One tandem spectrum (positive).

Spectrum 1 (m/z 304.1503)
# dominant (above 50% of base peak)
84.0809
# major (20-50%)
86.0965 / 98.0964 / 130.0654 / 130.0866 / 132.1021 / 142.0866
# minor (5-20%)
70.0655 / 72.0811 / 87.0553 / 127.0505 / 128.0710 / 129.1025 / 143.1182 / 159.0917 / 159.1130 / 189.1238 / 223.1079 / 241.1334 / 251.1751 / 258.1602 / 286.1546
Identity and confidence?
C12H22N3O6+; most likely C12H21N3O6 as [M+H]+. No structure assigned. Confidence 0.99. Elutes at 0.7 min.
Fragment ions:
  m/z 70.0655 C4H8N+
  m/z 72.0811 C4H10N+
  m/z 84.0809 C5H10N+
  m/z 86.0965 C5H12N+
  m/z 87.0553 C3H7N2O+
  m/z 98.0964 C6H12N+
  m/z 127.0505 C5H7N2O2+
  m/z 128.0710 C6H10NO2+
  m/z 129.1025 C6H13N2O+
  m/z 130.0654 C9H8N+
  m/z 130.0866 C6H12NO2+
  m/z 132.1021 C6H14NO2+
  m/z 142.0866 C7H12NO2+
  m/z 143.1182 C7H15N2O+
  m/z 159.0917 C10H11N2+
  m/z 159.1130 C7H15N2O2+
  m/z 189.1238 C8H17N2O3+
  m/z 223.1079 C11H15N2O3+ loss of CH7NO3

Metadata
Sample origin: Homo sapiens
MS platform: Q Exactive
Study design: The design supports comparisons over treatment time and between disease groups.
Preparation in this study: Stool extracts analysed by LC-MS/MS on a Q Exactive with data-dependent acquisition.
Run details: clinical group: inflammatory bowel disease; material: feces; time: week 1
Dataset: Untargeted Metabolomics Samples UCSD
